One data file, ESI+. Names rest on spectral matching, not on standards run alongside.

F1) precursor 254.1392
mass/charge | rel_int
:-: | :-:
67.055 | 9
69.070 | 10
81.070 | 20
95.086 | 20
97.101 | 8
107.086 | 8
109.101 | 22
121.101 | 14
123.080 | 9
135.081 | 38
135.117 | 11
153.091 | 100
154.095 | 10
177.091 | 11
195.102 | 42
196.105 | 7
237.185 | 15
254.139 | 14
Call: Peaks explained: 195.102 C11H15O3+, 153.091 C9H13O2+, 135.081 C9H11O+, 109.101 C8H13+, 95.086 C7H11+, 81.070 C6H9+. Likely formula C13H16O4 ([M+NH4]+, ion C13H20NO4+). Likely class: Phenol esters. (p = 0.95). Retention time: 4.4 min.

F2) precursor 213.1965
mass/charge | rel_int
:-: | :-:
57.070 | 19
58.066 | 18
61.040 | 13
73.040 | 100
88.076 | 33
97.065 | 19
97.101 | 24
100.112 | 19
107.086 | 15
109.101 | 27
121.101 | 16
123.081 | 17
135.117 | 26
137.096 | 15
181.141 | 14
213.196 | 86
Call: Assigned ions: 135.117 C10H15+, 109.101 C8H13+, 97.101 C7H13+, 88.076 C4H10NO+, 73.040 C2H5N2O+, 57.070 C4H9+. Likely formula C12H24N2O ([M+H]+, ion C12H25N2O+). (p = 0.75). Retention time: 4.3 min.
Ranked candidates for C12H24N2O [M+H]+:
4,4-ditert-butyl-1,3-diazinan-2-one, CC(C)(C)C1(C(C)(C)C)CCNC(=O)N1 (0.13)
2,2-dibutyl-4-methyl-1-nitrosoazetidine, CCCCC1(CCCC)CC(C)N1N=O (0.03)
something else (0.84)

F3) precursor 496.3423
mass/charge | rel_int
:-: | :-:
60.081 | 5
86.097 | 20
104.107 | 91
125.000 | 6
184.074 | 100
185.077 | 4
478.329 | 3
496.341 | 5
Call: Diagnostic: 184.074 phosphocholine head group, 104.107 choline. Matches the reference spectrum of LPC 16:0: C24H51NO7P, ion [M]+. Class: lysophosphatidylcholine. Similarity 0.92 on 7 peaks. Retention time: 5.2 min.

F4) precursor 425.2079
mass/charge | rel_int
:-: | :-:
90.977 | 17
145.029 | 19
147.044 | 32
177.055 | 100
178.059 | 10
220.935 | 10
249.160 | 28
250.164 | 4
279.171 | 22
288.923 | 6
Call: Fragment formulas: 177.055 C10H9O3+, 147.044 C9H7O2+. Likely formula C24H28N2O5 ([M+H]+, ion C24H29N2O5+). Likely class: Cinnamic acids and derivatives. (p = 0.97). Retention time: 3.3 min.
Ranked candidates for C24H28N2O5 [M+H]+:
COc1cc(C=CC(=O)NCCCCCNC(=O)C=Cc2ccc(O)cc2)ccc1O (in silico) (0.22)
something else (0.78)

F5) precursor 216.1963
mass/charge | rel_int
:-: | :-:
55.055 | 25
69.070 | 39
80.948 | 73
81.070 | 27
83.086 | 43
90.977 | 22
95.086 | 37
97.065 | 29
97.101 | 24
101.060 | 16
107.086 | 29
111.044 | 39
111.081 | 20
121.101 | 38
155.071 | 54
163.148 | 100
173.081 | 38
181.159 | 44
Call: Main product ions: 181.159 C12H21O+, 163.148 C12H19+, 83.086 C6H11+, 69.070 C5H9+. Likely formula C12H22O2 ([M+NH4]+, ion C12H26NO2+). (p = 0.93). Retention time: 3.4 min.

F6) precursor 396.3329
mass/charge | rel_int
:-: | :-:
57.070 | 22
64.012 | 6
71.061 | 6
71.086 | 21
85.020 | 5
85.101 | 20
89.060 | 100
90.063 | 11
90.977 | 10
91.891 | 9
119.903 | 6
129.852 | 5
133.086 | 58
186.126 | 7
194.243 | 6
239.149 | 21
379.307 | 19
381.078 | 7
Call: Assigned ions: 133.086 C6H13O3+, 89.060 C4H9O2+, 57.070 C4H9+. Likely formula C20H42O6 ([M+NH4]+, ion C20H46NO6+). Likely class: Organooxygen compounds. (p = 0.95). Retention time: 5.2 min.
Ranked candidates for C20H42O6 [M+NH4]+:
2-[2-[2-[2-(2-decoxyethoxy)ethoxy]ethoxy]ethoxy]ethanol, CCCCCCCCCCOCCOCCOCCOCCOCCO (0.52)
CCCCC(C)CCCCOCCOCCOCCOCCOCCO (0.06)
CCCCCCC(C)CCOCCOCCOCCOCCOCCO (0.05)
CC(C)CCCCCCCOCCOCCOCCOCCOCCO (0.04)
CCCCCC(C)CCCOCCOCCOCCOCCOCCO (0.04)
something else (0.29)

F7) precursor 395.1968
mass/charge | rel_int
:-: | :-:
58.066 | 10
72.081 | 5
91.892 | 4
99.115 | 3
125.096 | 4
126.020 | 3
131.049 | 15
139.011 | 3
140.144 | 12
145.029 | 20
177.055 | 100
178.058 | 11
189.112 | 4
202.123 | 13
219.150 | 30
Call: Fragments: 219.150 C13H19N2O+, 177.055 C10H9O3+, 145.029 C9H5O2+. Likely formula C23H26N2O4 ([M+H]+, ion C23H27N2O4+). Likely class: Cinnamic acids and derivatives. (p = 0.97). Retention time: 3.7 min.
Ranked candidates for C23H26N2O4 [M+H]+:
COc1cc(C=CC(=O)N(CCCCN)C(=O)C=Cc2ccccc2)ccc1O (in silico) (0.09)
COc1cc(C=CC(O)=NCCCCNC(=O)C=Cc2ccccc2)ccc1O (in silico) (0.05)
something else (0.86)

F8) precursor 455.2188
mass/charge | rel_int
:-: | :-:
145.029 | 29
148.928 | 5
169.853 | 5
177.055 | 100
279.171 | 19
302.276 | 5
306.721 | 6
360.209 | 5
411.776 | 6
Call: Likely formula C25H30N2O6 ([M+H]+, ion C25H31N2O6+). Likely class: Cinnamic acids and derivatives. (p = 0.97). Retention time: 3.3 min.
Ranked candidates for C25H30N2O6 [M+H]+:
COc1cc(C=CC(=O)NCCCCCNC(=O)C=Cc2ccc(O)c(OC)c2)ccc1O (in silico) (0.21)
something else (0.79)

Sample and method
Sample origin: Mus musculus
Acquired on: Q Exactive
Material: feces
Method: C18 positive mode DDA Q Exactive
Study: Maternal Infant Mouse Antibiotics
MassIVE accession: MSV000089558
